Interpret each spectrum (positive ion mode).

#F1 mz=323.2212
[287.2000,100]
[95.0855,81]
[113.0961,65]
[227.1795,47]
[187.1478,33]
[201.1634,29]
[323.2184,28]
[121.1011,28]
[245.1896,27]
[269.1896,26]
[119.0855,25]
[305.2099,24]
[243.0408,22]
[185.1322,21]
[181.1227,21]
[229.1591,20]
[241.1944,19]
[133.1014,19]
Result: Composition C19H31O4+; not identified further. Estimated probability 0.99. Elutes at 637 s.

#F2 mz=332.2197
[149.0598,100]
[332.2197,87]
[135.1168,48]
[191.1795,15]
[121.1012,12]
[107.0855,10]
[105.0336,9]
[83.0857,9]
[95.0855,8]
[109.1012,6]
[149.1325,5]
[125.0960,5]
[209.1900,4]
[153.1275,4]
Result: Composition C18H31NNaO3+; not identified further. Another ion of the same compound would help confirm this. Estimated probability 0.97. Elutes at 645 s.

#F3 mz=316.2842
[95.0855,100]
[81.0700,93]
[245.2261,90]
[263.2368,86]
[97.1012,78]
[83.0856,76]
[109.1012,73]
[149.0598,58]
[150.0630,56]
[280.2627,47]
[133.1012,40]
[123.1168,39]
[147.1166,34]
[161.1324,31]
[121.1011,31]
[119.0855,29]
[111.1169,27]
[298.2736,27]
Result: Composition C18H38NO3+; not identified further. Estimated probability 1.00. Elutes at 626 s.

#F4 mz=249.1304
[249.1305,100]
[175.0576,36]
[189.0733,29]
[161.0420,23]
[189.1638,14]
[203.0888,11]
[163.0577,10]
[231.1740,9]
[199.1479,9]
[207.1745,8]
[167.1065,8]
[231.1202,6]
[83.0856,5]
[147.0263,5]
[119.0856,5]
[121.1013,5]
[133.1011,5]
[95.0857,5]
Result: Composition C15H21OS+; not identified further. Estimated probability 0.91. Elutes at 626 s.

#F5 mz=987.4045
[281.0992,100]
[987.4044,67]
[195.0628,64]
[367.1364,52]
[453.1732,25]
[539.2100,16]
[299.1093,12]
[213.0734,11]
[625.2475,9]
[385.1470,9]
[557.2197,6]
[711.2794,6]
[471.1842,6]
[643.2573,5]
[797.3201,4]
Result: Likely formula C44H68O23 ([M+Na]+, ion C44H68NaO23+). Class: Carboxylic acids and derivatives. Estimated probability 0.95. Elutes at 642 s.
Chance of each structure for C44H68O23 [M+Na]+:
  CC(O)CC(=O)OC(C)CC(=O)OC(C)CC(=O)OC(C)CC(=O)OC(C)CC(=O)OC(C)CC(=O)OC(C)CC(=O)OC(C)CC(=O)OC(C)CC(=O)OC(C)CC(=O)OC(C)CC(=O)O (in silico) (0.22)
  not listed (0.78)

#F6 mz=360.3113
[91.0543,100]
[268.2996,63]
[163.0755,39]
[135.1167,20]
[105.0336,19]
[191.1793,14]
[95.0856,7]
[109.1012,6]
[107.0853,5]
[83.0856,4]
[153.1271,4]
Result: Composition C20H42NO4+; not identified further. Estimated probability 0.93. Elutes at 634 s.

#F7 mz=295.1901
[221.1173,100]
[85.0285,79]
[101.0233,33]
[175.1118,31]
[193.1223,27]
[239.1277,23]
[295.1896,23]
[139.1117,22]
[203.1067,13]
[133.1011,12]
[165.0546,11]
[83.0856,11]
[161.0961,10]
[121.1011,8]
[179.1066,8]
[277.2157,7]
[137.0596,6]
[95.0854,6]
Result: Likely formula C17H26O4 ([M+H]+, ion C17H27O4+). Estimated probability 0.86. Elutes at 638 s.

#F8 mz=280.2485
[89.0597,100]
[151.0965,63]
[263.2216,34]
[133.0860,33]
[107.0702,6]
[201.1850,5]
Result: Likely formula C14H30O4 ([M+NH4]+, ion C14H34NO4+). Class: Organooxygen compounds. Estimated probability 0.98. Elutes at 634 s.
Chance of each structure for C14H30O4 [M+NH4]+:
  2-[2-(2-octoxyethoxy)ethoxy]ethanol, CCCCCCCCOCCOCCOCCO (0.43)
  not listed (0.57)

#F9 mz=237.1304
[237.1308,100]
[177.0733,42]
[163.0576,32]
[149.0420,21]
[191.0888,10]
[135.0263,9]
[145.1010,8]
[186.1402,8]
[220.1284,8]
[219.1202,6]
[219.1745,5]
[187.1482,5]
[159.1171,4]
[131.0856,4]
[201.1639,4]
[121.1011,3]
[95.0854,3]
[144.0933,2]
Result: Composition C14H21OS+; not identified further. Estimated probability 0.99. Elutes at 624 s.

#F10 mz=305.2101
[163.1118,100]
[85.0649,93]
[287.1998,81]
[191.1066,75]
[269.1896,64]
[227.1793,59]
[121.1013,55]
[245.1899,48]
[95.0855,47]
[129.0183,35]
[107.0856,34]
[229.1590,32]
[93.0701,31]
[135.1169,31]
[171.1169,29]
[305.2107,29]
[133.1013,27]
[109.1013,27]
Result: Likely formula C19H28O3 ([M+H]+, ion C19H29O3+). Estimated probability 0.73. Elutes at 628 s.

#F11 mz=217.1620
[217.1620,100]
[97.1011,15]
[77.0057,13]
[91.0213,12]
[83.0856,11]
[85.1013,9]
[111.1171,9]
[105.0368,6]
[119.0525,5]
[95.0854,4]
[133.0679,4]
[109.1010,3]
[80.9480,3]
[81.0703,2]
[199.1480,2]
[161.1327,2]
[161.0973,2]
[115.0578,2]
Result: Likely formula C12H24OS ([M+H]+, ion C12H25OS+). Estimated probability 0.95. Elutes at 628 s.

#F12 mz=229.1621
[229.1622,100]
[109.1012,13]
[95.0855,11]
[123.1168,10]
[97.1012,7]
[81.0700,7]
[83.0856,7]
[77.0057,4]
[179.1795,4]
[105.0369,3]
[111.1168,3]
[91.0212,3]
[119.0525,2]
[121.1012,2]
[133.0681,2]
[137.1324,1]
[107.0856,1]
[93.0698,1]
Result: Likely formula C13H24OS ([M+H]+, ion C13H25OS+). Estimated probability 0.91. Elutes at 642 s.

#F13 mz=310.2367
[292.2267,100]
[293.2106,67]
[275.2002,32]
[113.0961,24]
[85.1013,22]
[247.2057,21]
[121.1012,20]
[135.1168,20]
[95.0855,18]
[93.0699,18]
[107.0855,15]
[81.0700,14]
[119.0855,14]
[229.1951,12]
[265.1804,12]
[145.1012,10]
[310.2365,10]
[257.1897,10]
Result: Composition C18H32NO3+; not identified further. Estimated probability 0.99. Elutes at 645 s.

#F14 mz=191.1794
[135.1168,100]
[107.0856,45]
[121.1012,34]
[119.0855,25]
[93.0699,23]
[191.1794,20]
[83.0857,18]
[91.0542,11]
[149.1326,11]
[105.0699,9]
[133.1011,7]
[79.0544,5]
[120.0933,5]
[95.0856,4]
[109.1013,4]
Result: Composition C14H23+; not identified further. Possibly formed in the source. Estimated probability 1.00. Elutes at 635 s.

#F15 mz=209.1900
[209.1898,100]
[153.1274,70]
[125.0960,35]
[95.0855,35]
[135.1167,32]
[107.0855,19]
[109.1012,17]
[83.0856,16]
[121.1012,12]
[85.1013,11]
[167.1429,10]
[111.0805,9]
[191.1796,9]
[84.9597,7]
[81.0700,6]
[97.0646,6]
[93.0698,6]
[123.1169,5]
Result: Composition C14H25O+; not identified further. Estimated probability 1.00. Elutes at 625 s.
Chance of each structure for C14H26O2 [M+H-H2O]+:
  2,4,7,9-Tetramethyl-5-decyne-4,7-diol, CC(C)CC(C)(O)C#CC(C)(O)CC(C)C (0.30)
  not listed (0.70)

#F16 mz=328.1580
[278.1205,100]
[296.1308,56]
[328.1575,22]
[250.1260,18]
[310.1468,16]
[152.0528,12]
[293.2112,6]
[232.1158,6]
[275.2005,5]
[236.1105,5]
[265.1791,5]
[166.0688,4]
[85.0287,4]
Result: Composition C16H26NO4S+; not identified further. Estimated probability 0.99. Elutes at 635 s.

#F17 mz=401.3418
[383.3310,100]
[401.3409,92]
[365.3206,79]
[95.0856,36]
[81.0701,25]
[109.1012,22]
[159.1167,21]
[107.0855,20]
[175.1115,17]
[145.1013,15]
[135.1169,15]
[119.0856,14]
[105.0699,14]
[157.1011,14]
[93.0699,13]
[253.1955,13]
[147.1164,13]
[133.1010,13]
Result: Likely formula C27H44O2 ([M+H]+, ion C27H45O2+). Estimated probability 0.99. Elutes at 640 s.
Chance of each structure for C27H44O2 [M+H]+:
  7-Oxocholesterol, CC(C)CCCC(C)C1CCC2C3C(=O)C=C4CC(O)CCC4(C)C3CCC12C (0.15)
  7-Dehydrocholesterol 5,6-oxide, CC(C)CCCC(C)C1CCC2C3=CC4OC45CC(O)CCC5(C)C3CCC21C (0.07)
  alfacalcidol, C=C1C(=CC=C2CCCC3(C)C2CCC3C(C)CCCC(C)C)CC(O)CC1O (0.07)
  CC(C)CCCC(C)C1CCC2C3C(C=O)=C4CC(O)CCC4(C)C3CCC12C (0.03)
  cholesta-5,7-dien-3beta,4beta-diol, CC(C)CCCC(C)C1CCC2C3=CC=C4C(O)C(O)CCC4(C)C3CCC21C (0.03)
  not listed (0.65)

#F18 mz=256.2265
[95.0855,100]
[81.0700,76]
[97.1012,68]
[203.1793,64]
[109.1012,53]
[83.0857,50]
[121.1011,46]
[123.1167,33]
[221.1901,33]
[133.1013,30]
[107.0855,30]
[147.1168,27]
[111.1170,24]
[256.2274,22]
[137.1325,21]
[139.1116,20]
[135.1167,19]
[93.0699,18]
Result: Composition C15H30NO2+; not identified further. Estimated probability 0.99. Elutes at 647 s.

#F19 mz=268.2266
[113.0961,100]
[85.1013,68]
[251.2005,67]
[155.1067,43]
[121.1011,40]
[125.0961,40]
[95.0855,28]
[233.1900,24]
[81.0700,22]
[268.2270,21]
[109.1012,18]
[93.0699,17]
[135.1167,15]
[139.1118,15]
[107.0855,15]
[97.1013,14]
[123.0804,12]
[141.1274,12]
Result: Composition C16H30NO2+; not identified further. Estimated probability 0.98. Elutes at 643 s.

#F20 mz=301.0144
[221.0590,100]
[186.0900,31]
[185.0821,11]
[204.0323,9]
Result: Unassigned. Elutes at 627 s.
